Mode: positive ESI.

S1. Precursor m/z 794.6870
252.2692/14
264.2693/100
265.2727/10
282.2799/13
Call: Likely formula C48H93NO8 ([M+H-H2O]+, ion C48H92NO7+). Likely class: Sphingolipids. (p = 0.99). Eluted at 62.7 min.
Annotated peaks: 252.2692: C17H34N+; 264.2693: C18H34N+; 282.2799: C18H36NO+

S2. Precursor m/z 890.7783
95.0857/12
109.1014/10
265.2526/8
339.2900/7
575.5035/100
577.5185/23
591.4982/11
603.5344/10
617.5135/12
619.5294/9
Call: Ion formula probably C55H104NO7+. Eluted at 68.7 min.
Annotated peaks: 95.0857: C7H11+; 109.1014: C8H13+; 265.2526: C18H33O+; 339.2900: C21H39O3+; 575.5035: C37H67O4+; 577.5185: C37H69O4+; 591.4982: C37H67O5+; 603.5344: C39H71O4+; 617.5135: C39H69O5+; 619.5294: C39H71O5+

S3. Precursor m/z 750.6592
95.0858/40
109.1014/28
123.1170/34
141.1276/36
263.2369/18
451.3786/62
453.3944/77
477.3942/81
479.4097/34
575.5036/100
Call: Level 3: TG 43:2 | C46H84O6 | [M+NH4]+. Only the total of carbons and double bonds is known. Eluted at 66.5 min.
Annotated peaks: 95.0858: C7H11+; 109.1014: C8H13+; 123.1170: C9H15+; 141.1276: C9H17O+; 263.2369: C18H31O+; 451.3786: C28H51O4+; 453.3944: C28H53O4+; 477.3942: C30H53O4+; 479.4097: C30H55O4+; 575.5036: C37H67O4+ (C9H21NO2 lost)

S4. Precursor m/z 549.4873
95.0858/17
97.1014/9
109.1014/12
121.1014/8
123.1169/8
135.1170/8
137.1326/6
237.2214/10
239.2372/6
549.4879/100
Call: The ion is C35H65O4+. Likely class: Glycerolipids. (p = 0.99). Eluted at 64.0 min.
Annotated peaks: 95.0858: C7H11+; 97.1014: C7H13+; 109.1014: C8H13+; 121.1014: C9H13+; 123.1169: C9H15+; 135.1170: C10H15+; 137.1326: C10H17+; 237.2214: C16H29O+; 239.2372: C16H31O+; 549.4879: C35H65O4+ (precursor)

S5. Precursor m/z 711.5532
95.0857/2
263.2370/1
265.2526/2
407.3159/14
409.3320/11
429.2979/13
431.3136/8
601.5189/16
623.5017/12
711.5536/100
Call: Ion formula probably C43H76NaO6+. Eluted at 63.0 min.
Annotated peaks: 95.0857: C7H11+; 263.2370: C18H31O+; 265.2526: C18H33O+; 407.3159: C25H43O4+; 409.3320: C25H45O4+; 429.2979: C25H42NaO4+; 431.3136: C25H44NaO4+; 711.5536: C43H76NaO6+ (precursor)

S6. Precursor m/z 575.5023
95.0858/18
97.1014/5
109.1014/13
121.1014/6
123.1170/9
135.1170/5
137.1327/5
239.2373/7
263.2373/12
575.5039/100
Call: The ion is C37H67O4+. Likely class: Glycerolipids. (p = 0.99). Eluted at 64.4 min.
Annotated peaks: 95.0858: C7H11+; 97.1014: C7H13+; 109.1014: C8H13+; 121.1014: C9H13+; 123.1170: C9H15+; 135.1170: C10H15+; 137.1327: C10H17+; 239.2373: C16H31O+; 263.2373: C18H31O+; 575.5039: C37H67O4+ (precursor)

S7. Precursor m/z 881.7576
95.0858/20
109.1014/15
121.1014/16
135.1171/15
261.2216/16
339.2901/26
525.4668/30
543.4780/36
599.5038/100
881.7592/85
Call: Likely formula C57H100O6 ([M+H]+, ion C57H101O6+). Likely class: Glycerolipids. (p = 0.94). Eluted at 66.0 min.
Annotated peaks: 95.0858: C7H11+; 109.1014: C8H13+; 121.1014: C9H13+; 135.1171: C10H15+; 261.2216: C18H29O+; 339.2901: C21H39O3+; 525.4668: C36H61O2+; 543.4780: C36H63O3+; 599.5038: C39H67O4+; 881.7592: C57H101O6+ (precursor)

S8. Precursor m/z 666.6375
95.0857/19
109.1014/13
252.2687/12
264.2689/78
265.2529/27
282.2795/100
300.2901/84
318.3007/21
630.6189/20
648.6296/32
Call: Likely formula C42H83NO4 ([M+H]+, ion C42H84NO4+). Likely class: Organooxygen compounds. (p = 0.92). Eluted at 61.8 min.
Annotated peaks: 95.0857: C7H11+; 109.1014: C8H13+; 252.2687: C17H34N+; 264.2689: C18H34N+; 265.2529: C18H33O+; 282.2795: C18H36NO+; 300.2901: C18H38NO2+; 318.3007: C18H40NO3+; 630.6189: C42H80NO2+ (2 H2O lost); 648.6296: C42H82NO3+ (H2O lost)

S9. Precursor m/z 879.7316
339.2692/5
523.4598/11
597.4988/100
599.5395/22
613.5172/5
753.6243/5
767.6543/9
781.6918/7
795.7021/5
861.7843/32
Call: Unassigned. Eluted at 64.9 min.

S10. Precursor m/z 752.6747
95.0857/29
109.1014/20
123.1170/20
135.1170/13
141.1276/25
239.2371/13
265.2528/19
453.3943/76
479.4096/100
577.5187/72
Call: Lipid: TG 43:1 (C46H86O6, [M+NH4]+). Only the total of carbons and double bonds is known. Eluted at 67.5 min.
Annotated peaks: 95.0857: C7H11+; 109.1014: C8H13+; 123.1170: C9H15+; 135.1170: C10H15+; 141.1276: C9H17O+; 239.2371: C16H31O+; 265.2528: C18H33O+; 453.3943: C28H53O4+; 479.4096: C30H55O4+; 577.5187: C37H69O4+ (C9H21NO2 lost)

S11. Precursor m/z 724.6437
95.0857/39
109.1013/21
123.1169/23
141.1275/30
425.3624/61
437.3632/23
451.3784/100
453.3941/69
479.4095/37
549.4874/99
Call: Level 3: TG 41:1 | C44H82O6 | [M+NH4]+. Sum composition; the individual chains are not resolved. Eluted at 66.2 min.
Annotated peaks: 95.0857: C7H11+; 109.1013: C8H13+; 123.1169: C9H15+; 141.1275: C9H17O+; 425.3624: C26H49O4+; 437.3632: C27H49O4+; 451.3784: C28H51O4+; 453.3941: C28H53O4+; 479.4095: C30H55O4+; 549.4874: C35H65O4+ (C9H21NO2 lost)

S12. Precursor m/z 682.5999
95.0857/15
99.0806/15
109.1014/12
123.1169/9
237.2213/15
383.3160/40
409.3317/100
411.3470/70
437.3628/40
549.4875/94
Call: Lipid: TG 38:1 (C41H76O6, [M+NH4]+). Only the total of carbons and double bonds is known. Eluted at 63.9 min.
Annotated peaks: 95.0857: C7H11+; 99.0806: C6H11O+; 109.1014: C8H13+; 123.1169: C9H15+; 237.2213: C16H29O+; 383.3160: C23H43O4+; 409.3317: C25H45O4+; 411.3470: C25H47O4+; 437.3628: C27H49O4+; 549.4875: C35H65O4+ (C6H15NO2 lost)

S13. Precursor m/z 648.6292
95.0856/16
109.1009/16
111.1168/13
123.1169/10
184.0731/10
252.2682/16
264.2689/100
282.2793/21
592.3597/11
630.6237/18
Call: Level 3: Cer 18:1;O2/24:1 | C42H81NO3 | [M+H]+. Eluted at 62.9 min.
Annotated peaks: 95.0856: C7H11+; 109.1009: C8H13+; 111.1168: C8H15+; 123.1169: C9H15+; 252.2682: C17H34N+; 264.2689: C18H34N+; 282.2793: C18H36NO+

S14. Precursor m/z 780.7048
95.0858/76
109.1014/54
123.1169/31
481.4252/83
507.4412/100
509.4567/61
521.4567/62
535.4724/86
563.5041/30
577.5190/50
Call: triacylglycerol; TG 45:1; C48H90O6; [M+NH4]+. Only the total of carbons and double bonds is known. Eluted at 68.6 min.
Annotated peaks: 95.0858: C7H11+; 109.1014: C8H13+; 123.1169: C9H15+; 481.4252: C30H57O4+; 507.4412: C32H59O4+; 509.4567: C32H61O4+; 521.4567: C33H61O4+; 535.4724: C34H63O4+; 563.5041: C36H67O4+; 577.5190: C37H69O4+

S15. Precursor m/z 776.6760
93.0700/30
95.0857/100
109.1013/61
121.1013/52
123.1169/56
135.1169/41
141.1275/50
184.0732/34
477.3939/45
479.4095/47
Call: triacylglycerol; TG 45:3; C48H86O6; [M+NH4]+. Sum composition; the individual chains are not resolved. Eluted at 66.7 min.
Annotated peaks: 93.0700: C7H9+; 95.0857: C7H11+; 109.1013: C8H13+; 121.1013: C9H13+; 123.1169: C9H15+; 135.1169: C10H15+; 141.1275: C9H17O+; 477.3939: C30H53O4+; 479.4095: C30H55O4+

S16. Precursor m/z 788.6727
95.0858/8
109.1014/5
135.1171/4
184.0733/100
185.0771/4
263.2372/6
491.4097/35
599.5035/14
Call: Lipid: TG 46:4 (C49H86O6, [M+NH4]+). Sum composition; the individual chains are not resolved. Eluted at 66.2 min.
Annotated peaks: 95.0858: C7H11+; 109.1014: C8H13+; 135.1171: C10H15+; 263.2372: C18H31O+; 491.4097: C31H55O4+; 599.5035: C39H67O4+ (C10H23NO2 lost)

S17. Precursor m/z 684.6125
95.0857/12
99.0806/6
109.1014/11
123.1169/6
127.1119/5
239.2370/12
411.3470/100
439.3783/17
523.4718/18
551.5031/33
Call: triacylglycerol; TG 38:0; C41H78O6; [M+NH4]+. Sum composition; the individual chains are not resolved. Eluted at 65.4 min.
Annotated peaks: 95.0857: C7H11+; 99.0806: C6H11O+; 109.1014: C8H13+; 123.1169: C9H15+; 127.1119: C8H15O+; 239.2370: C16H31O+; 411.3470: C25H47O4+; 439.3783: C27H51O4+; 523.4718: C33H63O4+ (C8H19NO2 lost); 551.5031: C35H67O4+ (C6H15NO2 lost)

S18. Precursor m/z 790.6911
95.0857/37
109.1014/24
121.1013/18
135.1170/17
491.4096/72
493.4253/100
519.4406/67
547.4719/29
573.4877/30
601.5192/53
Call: Lipid: TG 46:3 (C49H88O6, [M+NH4]+). Eluted at 67.2 min.
Annotated peaks: 95.0857: C7H11+; 109.1014: C8H13+; 121.1013: C9H13+; 135.1170: C10H15+; 491.4096: C31H55O4+; 493.4253: C31H57O4+; 519.4406: C33H59O4+; 547.4719: C35H63O4+; 573.4877: C37H65O4+; 601.5192: C39H69O4+ (C10H23NO2 lost)

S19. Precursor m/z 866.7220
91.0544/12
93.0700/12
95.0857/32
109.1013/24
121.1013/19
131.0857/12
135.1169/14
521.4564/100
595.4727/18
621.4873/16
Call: [M+NH4]+ of TG 52:7, C55H92O6 (rule-based lipid annotation). Sum composition; the individual chains are not resolved. Eluted at 67.8 min.
Annotated peaks: 91.0544: C7H7+; 93.0700: C7H9+; 95.0857: C7H11+; 109.1013: C8H13+; 121.1013: C9H13+; 131.0857: C10H11+; 135.1169: C10H15+; 521.4564: C33H61O4+; 595.4727: C39H63O4+; 621.4873: C41H65O4+

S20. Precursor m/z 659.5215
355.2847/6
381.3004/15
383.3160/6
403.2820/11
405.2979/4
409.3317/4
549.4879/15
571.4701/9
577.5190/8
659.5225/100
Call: Likely formula C39H72O6 ([M+Na]+, ion C39H72NaO6+). Likely class: Glycerolipids. (p = 0.99). Eluted at 62.1 min.
Annotated peaks: 355.2847: C21H39O4+; 381.3004: C23H41O4+; 383.3160: C23H43O4+; 403.2820: C23H40NaO4+; 405.2979: C23H42NaO4+; 409.3317: C25H45O4+; 659.5225: C39H72NaO6+ (precursor)

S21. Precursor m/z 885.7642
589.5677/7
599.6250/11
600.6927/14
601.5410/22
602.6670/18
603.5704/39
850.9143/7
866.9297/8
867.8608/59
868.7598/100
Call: The ion is C55H101N2O6+. This ion alone may not settle the call. (p = 0.97). Eluted at 68.4 min.
Annotated peaks: 589.5677: C38H73N2O2+; 599.6250: C41H79N2+; 601.5410: C36H73O6+; 868.7598: C55H100N2O5+•

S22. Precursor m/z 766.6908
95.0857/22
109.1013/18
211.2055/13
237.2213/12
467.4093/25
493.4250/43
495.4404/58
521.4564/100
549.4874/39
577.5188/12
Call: Lipid: TG 44:1 (C47H88O6, [M+NH4]+). Only the total of carbons and double bonds is known. Eluted at 68.0 min.
Annotated peaks: 95.0857: C7H11+; 109.1013: C8H13+; 211.2055: C14H27O+; 237.2213: C16H29O+; 467.4093: C29H55O4+; 493.4250: C31H57O4+; 495.4404: C31H59O4+; 521.4564: C33H61O4+; 549.4874: C35H65O4+; 577.5188: C37H69O4+ (C10H23NO2 lost)

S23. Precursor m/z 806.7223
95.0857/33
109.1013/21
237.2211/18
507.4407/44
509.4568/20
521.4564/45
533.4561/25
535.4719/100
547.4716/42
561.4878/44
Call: Level 3: TG 47:2 | C50H92O6 | [M+NH4]+. Only the total of carbons and double bonds is known. Eluted at 68.7 min.
Annotated peaks: 95.0857: C7H11+; 109.1013: C8H13+; 237.2211: C16H29O+; 507.4407: C32H59O4+; 509.4568: C32H61O4+; 521.4564: C33H61O4+; 533.4561: C34H61O4+; 535.4719: C34H63O4+; 547.4716: C35H63O4+; 561.4878: C36H65O4+

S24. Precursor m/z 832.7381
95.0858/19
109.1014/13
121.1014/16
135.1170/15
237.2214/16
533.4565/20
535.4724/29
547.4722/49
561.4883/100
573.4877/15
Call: triacylglycerol; TG 49:3; C52H94O6; [M+NH4]+. Eluted at 68.7 min.
Annotated peaks: 95.0858: C7H11+; 109.1014: C8H13+; 121.1014: C9H13+; 135.1170: C10H15+; 237.2214: C16H29O+; 533.4565: C34H61O4+; 535.4724: C34H63O4+; 547.4722: C35H63O4+; 561.4883: C36H65O4+; 573.4877: C37H65O4+

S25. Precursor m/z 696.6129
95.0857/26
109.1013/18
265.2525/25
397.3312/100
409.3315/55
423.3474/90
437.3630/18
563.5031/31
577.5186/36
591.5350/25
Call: Level 3: TG 39:1 | C42H78O6 | [M+NH4]+. Eluted at 64.8 min.
Annotated peaks: 95.0857: C7H11+; 109.1013: C8H13+; 265.2525: C18H33O+; 397.3312: C24H45O4+; 409.3315: C25H45O4+; 423.3474: C26H47O4+; 437.3630: C27H49O4+; 563.5031: C36H67O4+ (C6H15NO2 lost); 577.5186: C37H69O4+ (C5H13NO2 lost); 591.5350: C38H71O4+ (C4H11NO2 lost)

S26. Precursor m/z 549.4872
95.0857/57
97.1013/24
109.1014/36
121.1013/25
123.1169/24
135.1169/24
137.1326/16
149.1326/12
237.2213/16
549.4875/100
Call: The ion is C35H65O4+. Likely class: Glycerolipids. (p = 0.99). Eluted at 65.0 min.
Annotated peaks: 95.0857: C7H11+; 97.1013: C7H13+; 109.1014: C8H13+; 121.1013: C9H13+; 123.1169: C9H15+; 135.1169: C10H15+; 137.1326: C10H17+; 149.1326: C11H17+; 237.2213: C16H29O+; 549.4875: C35H65O4+ (precursor)

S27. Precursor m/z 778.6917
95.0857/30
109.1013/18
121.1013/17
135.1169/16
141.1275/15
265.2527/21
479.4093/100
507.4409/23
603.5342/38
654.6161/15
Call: triacylglycerol; TG 45:2; C48H88O6; [M+NH4]+. Eluted at 67.6 min.
Annotated peaks: 95.0857: C7H11+; 109.1013: C8H13+; 121.1013: C9H13+; 135.1169: C10H15+; 141.1275: C9H17O+; 265.2527: C18H33O+; 479.4093: C30H55O4+; 507.4409: C32H59O4+; 603.5342: C39H71O4+ (C9H21NO2 lost)

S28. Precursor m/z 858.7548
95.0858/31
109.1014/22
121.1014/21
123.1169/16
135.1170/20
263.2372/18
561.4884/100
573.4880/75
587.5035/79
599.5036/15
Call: Lipid: TG 51:4 (C54H96O6, [M+NH4]+). Sum composition; the individual chains are not resolved. Eluted at 68.9 min.
Annotated peaks: 95.0858: C7H11+; 109.1014: C8H13+; 121.1014: C9H13+; 123.1169: C9H15+; 135.1170: C10H15+; 263.2372: C18H31O+; 561.4884: C36H65O4+; 573.4880: C37H65O4+; 587.5035: C38H67O4+; 599.5036: C39H67O4+

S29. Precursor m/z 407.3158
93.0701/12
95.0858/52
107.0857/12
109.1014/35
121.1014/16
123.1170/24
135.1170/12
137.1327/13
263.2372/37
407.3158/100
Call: The ion is C25H43O4+. (p = 1.00). Eluted at 62.6 min.
Annotated peaks: 93.0701: C7H9+; 95.0858: C7H11+; 107.0857: C8H11+; 109.1014: C8H13+; 121.1014: C9H13+; 123.1170: C9H15+; 135.1170: C10H15+; 137.1327: C10H17+; 263.2372: C18H31O+ (C7H12O3 lost); 407.3158: C25H43O4+ (precursor)

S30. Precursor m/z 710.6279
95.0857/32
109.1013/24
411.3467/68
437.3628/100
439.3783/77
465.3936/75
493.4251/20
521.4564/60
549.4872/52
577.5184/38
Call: Lipid: TG 40:1 (C43H80O6, [M+NH4]+). Only the total of carbons and double bonds is known. Eluted at 65.4 min.
Annotated peaks: 95.0857: C7H11+; 109.1013: C8H13+; 411.3467: C25H47O4+; 437.3628: C27H49O4+; 439.3783: C27H51O4+; 465.3936: C29H53O4+; 493.4251: C31H57O4+; 521.4564: C33H61O4+ (C10H23NO2 lost); 549.4872: C35H65O4+ (C8H19NO2 lost); 577.5184: C37H69O4+ (C6H15NO2 lost)

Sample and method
Source: Mus musculus
Acquired on: LTQ Orbitrap Velos Pro
Time: 1 days
Method: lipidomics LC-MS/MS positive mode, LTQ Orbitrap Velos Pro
Material: lung
Study: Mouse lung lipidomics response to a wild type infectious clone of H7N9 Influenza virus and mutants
Tags: omics, lipidomics, H7N9
